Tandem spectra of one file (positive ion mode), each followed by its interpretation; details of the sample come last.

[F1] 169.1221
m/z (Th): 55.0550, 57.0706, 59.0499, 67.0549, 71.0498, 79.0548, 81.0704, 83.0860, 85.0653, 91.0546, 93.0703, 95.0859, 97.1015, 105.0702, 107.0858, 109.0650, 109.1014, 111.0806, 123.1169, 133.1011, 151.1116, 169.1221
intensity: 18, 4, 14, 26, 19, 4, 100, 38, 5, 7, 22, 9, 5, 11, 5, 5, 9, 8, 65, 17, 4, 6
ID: The ion is C10H17O2+. Possibly formed in the source. It comes off at 7.5 min.
Peaks:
  m/z 169.1221 C10H17O2+ (precursor)
  m/z 151.1116 C10H15O+ (H2O lost)
  m/z 133.1011 C10H13+ (2 H2O lost)
  m/z 123.1169 C9H15+ (CH2O2 lost)
  m/z 111.0806 C7H11O+ (C3H6O lost)
  m/z 109.1014 C8H13+ (C2H4O2 lost)
  m/z 109.0650 C7H9O+ (C3H8O lost)
  m/z 107.0858 C8H11+ (C2H6O2 lost)
  m/z 105.0702 C8H9+ (C2H8O2 lost)
  m/z 97.1015 C7H13+ (C3H4O2 lost)
  m/z 95.0859 C7H11+ (C3H6O2 lost)
  m/z 93.0703 C7H9+ (C3H8O2 lost)
  m/z 91.0546 C7H7+ (C3H10O2 lost)
  m/z 85.0653 C5H9O+ (C5H8O lost)
  m/z 83.0860 C6H11+ (C4H6O2 lost)
  m/z 81.0704 C6H9+ (C4H8O2 lost)
  m/z 79.0548 C6H7+ (C4H10O2 lost)
  m/z 71.0498 C4H7O+ (C6H10O lost)
  m/z 67.0549 C5H7+
  m/z 59.0499 C3H7O+
  m/z 55.0550 C4H7+

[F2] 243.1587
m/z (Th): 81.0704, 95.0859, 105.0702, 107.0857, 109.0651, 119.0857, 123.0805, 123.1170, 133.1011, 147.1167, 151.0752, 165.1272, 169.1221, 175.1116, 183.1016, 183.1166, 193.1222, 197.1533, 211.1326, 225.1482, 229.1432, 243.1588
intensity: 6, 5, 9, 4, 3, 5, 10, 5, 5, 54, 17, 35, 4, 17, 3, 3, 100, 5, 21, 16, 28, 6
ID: Likely formula C13H22O4 ([M+H]+, ion C13H23O4+). It comes off at 7.5 min.
Peaks:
  m/z 243.1588 C13H23O4+ (precursor)
  m/z 229.1432 C12H21O4+ (CH2 lost)
  m/z 225.1482 C13H21O3+ (H2O lost)
  m/z 211.1326 C12H19O3+ (CH4O lost)
  m/z 197.1533 C12H21O2+ (CH2O2 lost)
  m/z 193.1222 C12H17O2+ (CH6O2 lost)
  m/z 175.1116 C12H15O+ (CH8O3 lost)
  m/z 165.1272 C11H17O+ (C2H6O3 lost)
  m/z 147.1167 C11H15+ (C2H8O4 lost)
  m/z 133.1011 C10H13+
  m/z 123.1170 C9H15+
  m/z 123.0805 C8H11O+
  m/z 119.0857 C9H11+
  m/z 105.0702 C8H9+
  m/z 95.0859 C7H11+
  m/z 81.0704 C6H9+

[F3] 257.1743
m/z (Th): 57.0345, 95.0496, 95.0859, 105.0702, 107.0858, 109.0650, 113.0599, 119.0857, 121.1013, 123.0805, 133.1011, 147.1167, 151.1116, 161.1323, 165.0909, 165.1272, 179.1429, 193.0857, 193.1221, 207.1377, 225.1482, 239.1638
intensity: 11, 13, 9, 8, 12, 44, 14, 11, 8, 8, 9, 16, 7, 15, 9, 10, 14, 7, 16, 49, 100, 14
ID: Likely formula C14H24O4 ([M+H]+, ion C14H25O4+). It comes off at 7.7 min.
Peaks:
  m/z 239.1638 C14H23O3+ (H2O lost)
  m/z 225.1482 C13H21O3+ (CH4O lost)
  m/z 207.1377 C13H19O2+ (CH6O2 lost)
  m/z 193.1221 C12H17O2+ (C2H8O2 lost)
  m/z 179.1429 C12H19O+ (C2H6O3 lost)
  m/z 165.1272 C11H17O+ (C3H8O3 lost)
  m/z 161.1323 C12H17+ (C2H8O4 lost)
  m/z 151.1116 C10H15O+
  m/z 147.1167 C11H15+
  m/z 133.1011 C10H13+
  m/z 123.0805 C8H11O+
  m/z 121.1013 C9H13+
  m/z 119.0857 C9H11+
  m/z 113.0599 C6H9O2+
  m/z 109.0650 C7H9O+
  m/z 107.0858 C8H11+
  m/z 105.0702 C8H9+
  m/z 95.0859 C7H11+
  m/z 95.0496 C6H7O+
  m/z 57.0345 C3H5O+

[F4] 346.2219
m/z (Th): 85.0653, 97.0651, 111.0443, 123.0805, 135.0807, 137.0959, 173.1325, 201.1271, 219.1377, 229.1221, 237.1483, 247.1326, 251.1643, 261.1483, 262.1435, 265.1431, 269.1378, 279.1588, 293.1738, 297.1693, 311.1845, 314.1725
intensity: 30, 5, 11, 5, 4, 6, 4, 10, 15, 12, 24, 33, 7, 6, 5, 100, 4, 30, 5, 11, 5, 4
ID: Likely formula C17H28O6 ([M+NH4]+, ion C17H32NO6+). It comes off at 7.7 min.
Peaks:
  m/z 297.1693 C16H25O5+ (CH7NO lost)
  m/z 279.1588 C16H23O4+ (CH9NO2 lost)
  m/z 265.1431 C15H21O4+ (C2H11NO2 lost)
  m/z 262.1435 C15H20NO3+ (C2H12O3 lost)
  m/z 261.1483 C16H21O3+ (CH11NO3 lost)
  m/z 251.1643 C15H23O3+ (C2H9NO3 lost)
  m/z 247.1326 C15H19O3+ (C2H13NO3 lost)
  m/z 237.1483 C14H21O3+
  m/z 229.1221 C15H17O2+
  m/z 219.1377 C14H19O2+
  m/z 201.1271 C14H17O+
  m/z 173.1325 C13H17+
  m/z 137.0959 C9H13O+
  m/z 123.0805 C8H11O+
  m/z 111.0443 C6H7O2+
  m/z 97.0651 C6H9O+
  m/z 85.0653 C5H9O+

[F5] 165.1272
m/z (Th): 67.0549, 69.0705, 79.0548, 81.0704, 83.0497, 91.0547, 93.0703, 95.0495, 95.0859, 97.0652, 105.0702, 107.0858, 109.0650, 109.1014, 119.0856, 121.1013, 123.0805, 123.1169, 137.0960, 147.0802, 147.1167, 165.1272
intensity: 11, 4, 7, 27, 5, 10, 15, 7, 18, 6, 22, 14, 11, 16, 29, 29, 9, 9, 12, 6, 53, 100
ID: The ion is C11H17O+. Likely class: Organooxygen compounds. It comes off at 7.9 min.
Peaks:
  m/z 165.1272 C11H17O+ (precursor)
  m/z 147.1167 C11H15+ (H2O lost)
  m/z 137.0960 C9H13O+ (C2H4 lost)
  m/z 123.1169 C9H15+ (C2H2O lost)
  m/z 123.0805 C8H11O+ (C3H6 lost)
  m/z 121.1013 C9H13+ (C2H4O lost)
  m/z 119.0856 C9H11+ (C2H6O lost)
  m/z 109.1014 C8H13+ (C3H4O lost)
  m/z 109.0650 C7H9O+ (C4H8 lost)
  m/z 107.0858 C8H11+ (C3H6O lost)
  m/z 105.0702 C8H9+ (C3H8O lost)
  m/z 97.0652 C6H9O+ (C5H8 lost)
  m/z 95.0859 C7H11+ (C4H6O lost)
  m/z 95.0495 C6H7O+ (C5H10 lost)
  m/z 93.0703 C7H9+ (C4H8O lost)
  m/z 91.0547 C7H7+ (C4H10O lost)
  m/z 83.0497 C5H7O+ (C6H10 lost)
  m/z 81.0704 C6H9+ (C5H8O lost)
  m/z 79.0548 C6H7+ (C5H10O lost)
  m/z 69.0705 C5H9+ (C6H8O lost)
  m/z 67.0549 C5H7+ (C6H10O lost)

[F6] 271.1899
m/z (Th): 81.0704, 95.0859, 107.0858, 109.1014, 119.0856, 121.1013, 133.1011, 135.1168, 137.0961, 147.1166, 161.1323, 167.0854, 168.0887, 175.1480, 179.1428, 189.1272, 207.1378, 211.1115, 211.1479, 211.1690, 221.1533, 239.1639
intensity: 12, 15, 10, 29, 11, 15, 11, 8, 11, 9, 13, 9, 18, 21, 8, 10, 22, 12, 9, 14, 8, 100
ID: Likely formula C15H26O4 ([M+H]+, ion C15H27O4+). It comes off at 7.9 min.
Peaks:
  m/z 239.1639 C14H23O3+ (CH4O lost)
  m/z 221.1533 C14H21O2+ (CH6O2 lost)
  m/z 211.1690 C13H23O2+ (C2H4O2 lost)
  m/z 207.1378 C13H19O2+ (C2H8O2 lost)
  m/z 189.1272 C13H17O+ (C2H10O3 lost)
  m/z 179.1428 C12H19O+ (C3H8O3 lost)
  m/z 175.1480 C13H19+ (C2H8O4 lost)
  m/z 161.1323 C12H17+
  m/z 147.1166 C11H15+
  m/z 137.0961 C9H13O+
  m/z 135.1168 C10H15+
  m/z 133.1011 C10H13+
  m/z 121.1013 C9H13+
  m/z 119.0856 C9H11+
  m/z 109.1014 C8H13+
  m/z 107.0858 C8H11+
  m/z 95.0859 C7H11+
  m/z 81.0704 C6H9+

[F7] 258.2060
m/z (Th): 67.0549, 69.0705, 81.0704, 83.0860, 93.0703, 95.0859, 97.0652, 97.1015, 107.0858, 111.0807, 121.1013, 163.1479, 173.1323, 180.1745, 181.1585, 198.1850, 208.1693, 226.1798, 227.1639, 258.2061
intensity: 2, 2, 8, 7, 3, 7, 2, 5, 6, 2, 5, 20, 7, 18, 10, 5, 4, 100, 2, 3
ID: Likely formula C14H27NO3 ([M+H]+, ion C14H28NO3+). It comes off at 8.1 min.
Ranked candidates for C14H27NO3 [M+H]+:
  COC(=O)CCCCCCCCCCCC(N)=O (in silico) 9%
  14-amino-14-oxotetradecanoic acid, NC(=O)CCCCCCCCCCCCC(=O)O (in silico) 3%
  not listed 88%
Peaks:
  m/z 258.2061 C14H28NO3+ (precursor)
  m/z 226.1798 C13H24NO2+ (CH4O lost)
  m/z 198.1850 C12H24NO+ (C2H4O2 lost)
  m/z 181.1585 C12H21O+ (C2H7NO2 lost)
  m/z 180.1745 C12H22N+ (C2H6O3 lost)
  m/z 173.1323 C13H17+ (CH11NO3 lost)
  m/z 163.1479 C12H19+ (C2H9NO3 lost)
  m/z 121.1013 C9H13+
  m/z 107.0858 C8H11+
  m/z 97.1015 C7H13+
  m/z 95.0859 C7H11+
  m/z 83.0860 C6H11+
  m/z 81.0704 C6H9+

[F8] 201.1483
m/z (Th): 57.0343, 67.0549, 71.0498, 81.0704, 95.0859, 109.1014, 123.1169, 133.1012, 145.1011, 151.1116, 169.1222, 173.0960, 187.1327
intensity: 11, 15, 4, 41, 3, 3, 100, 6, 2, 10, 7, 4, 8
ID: Likely formula C11H20O3 ([M+H]+, ion C11H21O3+). It comes off at 7.8 min.
Peaks:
  m/z 187.1327 C10H19O3+ (CH2 lost)
  m/z 169.1222 C10H17O2+ (CH4O lost)
  m/z 151.1116 C10H15O+ (CH6O2 lost)
  m/z 133.1012 C10H13+ (CH8O3 lost)
  m/z 123.1169 C9H15+ (C2H6O3 lost)
  m/z 81.0704 C6H9+
  m/z 67.0549 C5H7+
  m/z 57.0343 C3H5O+

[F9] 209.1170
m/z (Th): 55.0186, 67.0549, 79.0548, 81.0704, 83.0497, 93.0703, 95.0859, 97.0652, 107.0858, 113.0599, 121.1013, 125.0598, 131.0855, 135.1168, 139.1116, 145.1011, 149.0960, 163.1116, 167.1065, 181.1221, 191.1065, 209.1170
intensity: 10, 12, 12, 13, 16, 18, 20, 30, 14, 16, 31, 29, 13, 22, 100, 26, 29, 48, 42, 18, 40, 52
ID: The ion is C12H17O3+. It comes off at 7.7 min.
Peaks:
  m/z 209.1170 C12H17O3+ (precursor)
  m/z 191.1065 C12H15O2+ (H2O lost)
  m/z 181.1221 C11H17O2+ (CO lost)
  m/z 167.1065 C10H15O2+ (C2H2O lost)
  m/z 163.1116 C11H15O+ (CH2O2 lost)
  m/z 149.0960 C10H13O+ (C2H4O2 lost)
  m/z 145.1011 C11H13+ (CH2O2 + H2O lost)
  m/z 139.1116 C9H15O+ (C3H2O2 lost)
  m/z 135.1168 C10H15+ (C2H2O3 lost)
  m/z 131.0855 C10H11+ (C2H6O3 lost)
  m/z 125.0598 C7H9O2+ (C5H8O lost)
  m/z 121.1013 C9H13+ (C3H4O3 lost)
  m/z 113.0599 C6H9O2+ (C6H8O lost)
  m/z 107.0858 C8H11+
  m/z 97.0652 C6H9O+
  m/z 95.0859 C7H11+
  m/z 93.0703 C7H9+
  m/z 83.0497 C5H7O+
  m/z 81.0704 C6H9+
  m/z 79.0548 C6H7+
  m/z 67.0549 C5H7+
  m/z 55.0186 C3H3O+

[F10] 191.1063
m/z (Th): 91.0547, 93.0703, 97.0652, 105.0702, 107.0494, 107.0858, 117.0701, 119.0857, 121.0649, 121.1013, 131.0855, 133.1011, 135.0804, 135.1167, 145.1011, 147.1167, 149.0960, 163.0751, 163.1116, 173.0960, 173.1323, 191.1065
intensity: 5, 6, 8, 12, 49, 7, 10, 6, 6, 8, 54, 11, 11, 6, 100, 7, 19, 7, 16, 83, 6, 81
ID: The ion is C12H15O2+. It comes off at 7.6 min.
Peaks:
  m/z 191.1065 C12H15O2+ (precursor)
  m/z 173.0960 C12H13O+ (H2O lost)
  m/z 163.1116 C11H15O+ (CO lost)
  m/z 163.0751 C10H11O2+ (C2H4 lost)
  m/z 149.0960 C10H13O+ (C2H2O lost)
  m/z 147.1167 C11H15+ (CO2 lost)
  m/z 145.1011 C11H13+ (CH2O2 lost)
  m/z 135.1167 C10H15+ (C2O2 lost)
  m/z 135.0804 C9H11O+ (C3H4O lost)
  m/z 133.1011 C10H13+ (C2H2O2 lost)
  m/z 131.0855 C10H11+ (C2H4O2 lost)
  m/z 121.1013 C9H13+ (C3H2O2 lost)
  m/z 121.0649 C8H9O+ (C4H6O lost)
  m/z 119.0857 C9H11+ (C3H4O2 lost)
  m/z 117.0701 C9H9+ (C3H6O2 lost)
  m/z 107.0858 C8H11+ (C4H4O2 lost)
  m/z 107.0494 C7H7O+ (C5H8O lost)
  m/z 105.0702 C8H9+ (C4H6O2 lost)
  m/z 97.0652 C6H9O+ (C6H6O lost)
  m/z 93.0703 C7H9+ (C5H6O2 lost)
  m/z 91.0547 C7H7+

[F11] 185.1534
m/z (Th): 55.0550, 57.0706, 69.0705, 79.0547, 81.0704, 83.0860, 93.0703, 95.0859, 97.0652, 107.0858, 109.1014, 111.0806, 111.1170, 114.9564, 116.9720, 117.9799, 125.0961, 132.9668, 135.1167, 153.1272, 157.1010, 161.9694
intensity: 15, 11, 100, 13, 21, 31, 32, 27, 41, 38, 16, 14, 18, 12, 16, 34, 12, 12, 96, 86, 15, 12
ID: The ion is C11H21O2+. It comes off at 7.4 min.
Peaks:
  m/z 153.1272 C10H17O+ (CH4O lost)
  m/z 135.1167 C10H15+ (CH6O2 lost)
  m/z 125.0961 C8H13O+ (C3H8O lost)
  m/z 111.1170 C8H15+ (C3H6O2 lost)
  m/z 111.0806 C7H11O+ (C4H10O lost)
  m/z 109.1014 C8H13+ (C3H8O2 lost)
  m/z 107.0858 C8H11+ (C3H10O2 lost)
  m/z 97.0652 C6H9O+ (C5H12O lost)
  m/z 95.0859 C7H11+ (C4H10O2 lost)
  m/z 93.0703 C7H9+ (C4H12O2 lost)
  m/z 83.0860 C6H11+
  m/z 81.0704 C6H9+
  m/z 79.0547 C6H7+
  m/z 69.0705 C5H9+
  m/z 57.0706 C4H9+
  m/z 55.0550 C4H7+

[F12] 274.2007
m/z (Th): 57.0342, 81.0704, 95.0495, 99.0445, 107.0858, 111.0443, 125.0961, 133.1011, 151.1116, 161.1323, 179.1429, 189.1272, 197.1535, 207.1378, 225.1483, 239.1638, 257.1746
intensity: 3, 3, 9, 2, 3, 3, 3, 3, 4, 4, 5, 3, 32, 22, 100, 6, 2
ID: Likely formula C14H24O4 ([M+NH4]+, ion C14H28NO4+). It comes off at 7.6 min.
Peaks:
  m/z 239.1638 C14H23O3+ (H2O + NH3 lost)
  m/z 225.1483 C13H21O3+ (CH7NO lost)
  m/z 207.1378 C13H19O2+ (CH9NO2 lost)
  m/z 197.1535 C12H21O2+ (C2H7NO2 lost)
  m/z 179.1429 C12H19O+ (C2H9NO3 lost)
  m/z 161.1323 C12H17+
  m/z 95.0495 C6H7O+

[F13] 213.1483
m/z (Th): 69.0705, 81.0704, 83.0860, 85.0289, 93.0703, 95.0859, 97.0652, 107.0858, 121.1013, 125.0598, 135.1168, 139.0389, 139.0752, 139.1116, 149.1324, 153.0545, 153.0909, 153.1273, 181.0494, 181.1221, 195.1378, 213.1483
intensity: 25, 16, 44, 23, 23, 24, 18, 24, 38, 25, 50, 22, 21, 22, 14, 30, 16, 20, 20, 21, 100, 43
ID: The ion is C12H21O3+. It comes off at 7.7 min.
Peaks:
  m/z 213.1483 C12H21O3+ (precursor)
  m/z 195.1378 C12H19O2+ (H2O lost)
  m/z 181.1221 C11H17O2+ (CH4O lost)
  m/z 153.1273 C10H17O+ (C2H4O2 lost)
  m/z 153.0909 C9H13O2+ (C3H8O lost)
  m/z 149.1324 C11H17+ (CH2O2 + H2O lost)
  m/z 139.1116 C9H15O+ (C3H6O2 lost)
  m/z 139.0752 C8H11O2+ (C4H10O lost)
  m/z 135.1168 C10H15+ (C2H6O3 lost)
  m/z 125.0598 C7H9O2+ (C5H12O lost)
  m/z 121.1013 C9H13+ (C3H8O3 lost)
  m/z 107.0858 C8H11+
  m/z 97.0652 C6H9O+
  m/z 95.0859 C7H11+
  m/z 93.0703 C7H9+
  m/z 85.0289 C4H5O2+
  m/z 83.0860 C6H11+
  m/z 81.0704 C6H9+
  m/z 69.0705 C5H9+

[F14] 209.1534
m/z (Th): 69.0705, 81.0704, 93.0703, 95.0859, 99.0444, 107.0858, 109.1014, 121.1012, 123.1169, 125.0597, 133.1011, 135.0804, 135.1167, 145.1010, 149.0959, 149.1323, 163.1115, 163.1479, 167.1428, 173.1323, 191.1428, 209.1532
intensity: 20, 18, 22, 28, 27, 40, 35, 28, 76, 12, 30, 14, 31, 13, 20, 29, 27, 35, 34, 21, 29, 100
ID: The ion is C13H21O2+. It comes off at 7.6 min.
Peaks:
  m/z 209.1532 C13H21O2+ (precursor)
  m/z 191.1428 C13H19O+ (H2O lost)
  m/z 173.1323 C13H17+ (2 H2O lost)
  m/z 167.1428 C11H19O+ (C2H2O lost)
  m/z 163.1479 C12H19+ (CH2O2 lost)
  m/z 163.1115 C11H15O+ (C2H6O lost)
  m/z 149.1323 C11H17+ (C2H4O2 lost)
  m/z 149.0959 C10H13O+ (C3H8O lost)
  m/z 145.1010 C11H13+ (C2H8O2 lost)
  m/z 135.1167 C10H15+ (C3H6O2 lost)
  m/z 135.0804 C9H11O+ (C4H10O lost)
  m/z 133.1011 C10H13+ (C3H8O2 lost)
  m/z 125.0597 C7H9O2+ (C6H12 lost)
  m/z 123.1169 C9H15+ (C4H6O2 lost)
  m/z 121.1012 C9H13+ (C4H8O2 lost)
  m/z 109.1014 C8H13+
  m/z 107.0858 C8H11+
  m/z 99.0444 C5H7O2+
  m/z 95.0859 C7H11+
  m/z 93.0703 C7H9+
  m/z 81.0704 C6H9+
  m/z 69.0705 C5H9+

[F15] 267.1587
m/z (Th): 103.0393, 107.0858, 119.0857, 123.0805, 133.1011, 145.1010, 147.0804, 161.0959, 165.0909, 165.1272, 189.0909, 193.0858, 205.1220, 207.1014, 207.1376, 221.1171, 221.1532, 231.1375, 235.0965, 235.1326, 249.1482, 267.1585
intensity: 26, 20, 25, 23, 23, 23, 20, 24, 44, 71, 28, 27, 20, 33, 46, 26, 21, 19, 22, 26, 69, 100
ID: The ion is C15H23O4+. It comes off at 7.7 min.
Ranked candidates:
  Dihydroartemisinin, CC1CCC2C(C)C(O)OC3OC4(C)CCC1C32OO4 as [M+H-H2O]+ 16%
  CC1=COC2OC3(C)CCC4C(C)CCC1C24OO3 as [M+H]+ 5%
  CC(=O)OC(C=CC1=CCC(C)(C)CC1)OC(C)=O as [M+H]+ 5%
  not listed 74%
Peaks:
  m/z 267.1585 C15H23O4+ (precursor)
  m/z 249.1482 C15H21O3+ (H2O lost)
  m/z 235.1326 C14H19O3+ (CH4O lost)
  m/z 231.1375 C15H19O2+ (2 H2O lost)
  m/z 221.1532 C14H21O2+ (CH2O2 lost)
  m/z 221.1171 C13H17O3+ (C2H6O lost)
  m/z 207.1376 C13H19O2+ (C2H4O2 lost)
  m/z 207.1014 C12H15O3+ (C3H8O lost)
  m/z 205.1220 C13H17O2+ (C2H6O2 lost)
  m/z 193.0858 C11H13O3+ (C4H10O lost)
  m/z 189.0909 C12H13O2+ (C3H10O2 lost)
  m/z 165.1272 C11H17O+
  m/z 165.0909 C10H13O2+
  m/z 161.0959 C11H13O+
  m/z 147.0804 C10H11O+
  m/z 145.1010 C11H13+
  m/z 133.1011 C10H13+
  m/z 123.0805 C8H11O+
  m/z 119.0857 C9H11+
  m/z 107.0858 C8H11+
  m/z 103.0393 C4H7O3+

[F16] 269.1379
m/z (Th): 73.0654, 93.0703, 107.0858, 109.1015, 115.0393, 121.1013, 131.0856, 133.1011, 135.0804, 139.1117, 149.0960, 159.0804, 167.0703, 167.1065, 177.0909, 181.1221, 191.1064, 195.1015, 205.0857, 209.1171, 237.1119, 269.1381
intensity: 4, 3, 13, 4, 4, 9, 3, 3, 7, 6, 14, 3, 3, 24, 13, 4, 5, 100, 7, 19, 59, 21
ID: Likely formula C14H20O5 ([M+H]+, ion C14H21O5+). It comes off at 8.1 min.
Peaks:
  m/z 269.1381 C14H21O5+ (precursor)
  m/z 237.1119 C13H17O4+ (CH4O lost)
  m/z 209.1171 C12H17O3+ (C2H4O2 lost)
  m/z 205.0857 C12H13O3+ (C2H8O2 lost)
  m/z 195.1015 C11H15O3+ (C3H6O2 lost)
  m/z 191.1064 C12H15O2+ (C2H6O3 lost)
  m/z 181.1221 C11H17O2+ (C3H4O3 lost)
  m/z 177.0909 C11H13O2+ (C3H8O3 lost)
  m/z 167.1065 C10H15O2+
  m/z 149.0960 C10H13O+
  m/z 139.1117 C9H15O+
  m/z 135.0804 C9H11O+
  m/z 121.1013 C9H13+
  m/z 107.0858 C8H11+
  m/z 73.0654 C4H9O+

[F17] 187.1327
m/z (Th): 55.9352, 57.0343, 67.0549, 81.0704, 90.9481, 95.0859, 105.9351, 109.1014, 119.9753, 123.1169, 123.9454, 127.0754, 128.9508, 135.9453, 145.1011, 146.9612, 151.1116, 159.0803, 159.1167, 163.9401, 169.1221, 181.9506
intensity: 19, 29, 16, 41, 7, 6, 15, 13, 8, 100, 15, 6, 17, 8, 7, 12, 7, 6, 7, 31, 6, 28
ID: Likely formula C10H18O3 ([M+H]+, ion C10H19O3+). It comes off at 7.7 min.
Ranked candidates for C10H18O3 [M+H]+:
  Cyclobutyrol, CCC(C(=O)O)C1(O)CCCCC1 6%
  6-Hydroxy-3-isopropenyl-heptanoate, C=C(C)C(CCC(C)O)CC(=O)O 3%
  not listed 91%
Peaks:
  m/z 169.1221 C10H17O2+ (H2O lost)
  m/z 151.1116 C10H15O+ (2 H2O lost)
  m/z 127.0754 C7H11O2+ (C3H8O lost)
  m/z 123.1169 C9H15+ (CH2O2 + H2O lost)
  m/z 109.1014 C8H13+ (C2H6O3 lost)
  m/z 95.0859 C7H11+ (C3H8O3 lost)
  m/z 81.0704 C6H9+
  m/z 67.0549 C5H7+
  m/z 57.0343 C3H5O+

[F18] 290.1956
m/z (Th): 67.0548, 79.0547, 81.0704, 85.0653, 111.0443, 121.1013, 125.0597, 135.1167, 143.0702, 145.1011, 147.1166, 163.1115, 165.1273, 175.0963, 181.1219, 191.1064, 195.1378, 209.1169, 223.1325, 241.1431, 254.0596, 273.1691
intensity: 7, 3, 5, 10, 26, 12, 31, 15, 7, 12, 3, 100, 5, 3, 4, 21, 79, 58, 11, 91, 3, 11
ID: Likely formula C14H24O5 ([M+NH4]+, ion C14H28NO5+). It comes off at 7.5 min.
Ranked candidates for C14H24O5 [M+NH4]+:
  dimethyl 6-oxododecanedioate, COC(=O)CCCCCC(=O)CCCCC(=O)OC 10%
  not listed 90%
Peaks:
  m/z 241.1431 C13H21O4+ (CH7NO lost)
  m/z 223.1325 C13H19O3+ (CH9NO2 lost)
  m/z 209.1169 C12H17O3+ (C2H11NO2 lost)
  m/z 195.1378 C12H19O2+ (C2H9NO3 lost)
  m/z 191.1064 C12H15O2+ (C2H13NO3 lost)
  m/z 181.1219 C11H17O2+
  m/z 165.1273 C11H17O+
  m/z 163.1115 C11H15O+
  m/z 145.1011 C11H13+
  m/z 143.0702 C7H11O3+
  m/z 135.1167 C10H15+
  m/z 125.0597 C7H9O2+
  m/z 121.1013 C9H13+
  m/z 111.0443 C6H7O2+
  m/z 85.0653 C5H9O+
  m/z 81.0704 C6H9+
  m/z 67.0548 C5H7+

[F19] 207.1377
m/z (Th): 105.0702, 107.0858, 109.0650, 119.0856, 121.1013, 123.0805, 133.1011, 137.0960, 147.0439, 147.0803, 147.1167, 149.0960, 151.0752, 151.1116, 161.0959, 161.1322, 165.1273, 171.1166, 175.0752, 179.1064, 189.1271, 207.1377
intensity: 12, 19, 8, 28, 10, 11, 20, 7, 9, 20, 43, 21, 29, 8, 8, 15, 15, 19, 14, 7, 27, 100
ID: The ion is C13H19O2+. It comes off at 7.5 min.
Peaks:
  m/z 207.1377 C13H19O2+ (precursor)
  m/z 189.1271 C13H17O+ (H2O lost)
  m/z 179.1064 C11H15O2+ (C2H4 lost)
  m/z 171.1166 C13H15+ (2 H2O lost)
  m/z 165.1273 C11H17O+ (C2H2O lost)
  m/z 161.1322 C12H17+ (CH2O2 lost)
  m/z 161.0959 C11H13O+ (C2H6O lost)
  m/z 151.1116 C10H15O+ (C3H4O lost)
  m/z 151.0752 C9H11O2+ (C4H8 lost)
  m/z 149.0960 C10H13O+ (C3H6O lost)
  m/z 147.1167 C11H15+ (C2H4O2 lost)
  m/z 147.0803 C10H11O+ (C3H8O lost)
  m/z 137.0960 C9H13O+ (C4H6O lost)
  m/z 133.1011 C10H13+ (C3H6O2 lost)
  m/z 123.0805 C8H11O+ (C5H8O lost)
  m/z 121.1013 C9H13+ (C4H6O2 lost)
  m/z 119.0856 C9H11+ (C4H8O2 lost)
  m/z 109.0650 C7H9O+ (C6H10O lost)
  m/z 107.0858 C8H11+
  m/z 105.0702 C8H9+

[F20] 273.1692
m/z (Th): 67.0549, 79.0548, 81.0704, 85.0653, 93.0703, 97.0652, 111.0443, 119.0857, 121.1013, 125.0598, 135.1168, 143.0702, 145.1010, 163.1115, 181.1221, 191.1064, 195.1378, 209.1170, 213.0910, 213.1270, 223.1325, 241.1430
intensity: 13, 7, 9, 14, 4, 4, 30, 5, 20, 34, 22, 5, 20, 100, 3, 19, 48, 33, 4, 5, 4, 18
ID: Likely formula C14H24O5 ([M+H]+, ion C14H25O5+). It comes off at 7.5 min.
Peaks:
  m/z 241.1430 C13H21O4+ (CH4O lost)
  m/z 209.1170 C12H17O3+ (C2H8O2 lost)
  m/z 195.1378 C12H19O2+ (C2H6O3 lost)
  m/z 191.1064 C12H15O2+ (C2H10O3 lost)
  m/z 163.1115 C11H15O+
  m/z 145.1010 C11H13+
  m/z 143.0702 C7H11O3+
  m/z 135.1168 C10H15+
  m/z 125.0598 C7H9O2+
  m/z 121.1013 C9H13+
  m/z 119.0857 C9H11+
  m/z 111.0443 C6H7O2+
  m/z 93.0703 C7H9+
  m/z 85.0653 C5H9O+
  m/z 81.0704 C6H9+
  m/z 79.0548 C6H7+
  m/z 67.0549 C5H7+

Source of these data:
Source given for the study: environmental samples
Study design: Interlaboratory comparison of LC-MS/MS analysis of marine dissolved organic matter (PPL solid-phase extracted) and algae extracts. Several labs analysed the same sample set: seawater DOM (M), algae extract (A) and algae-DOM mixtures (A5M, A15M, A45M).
Material: algae extract 15% in marine DOM
Extract: PPL solid-phase extraction
Method: laboratory 9
Dataset: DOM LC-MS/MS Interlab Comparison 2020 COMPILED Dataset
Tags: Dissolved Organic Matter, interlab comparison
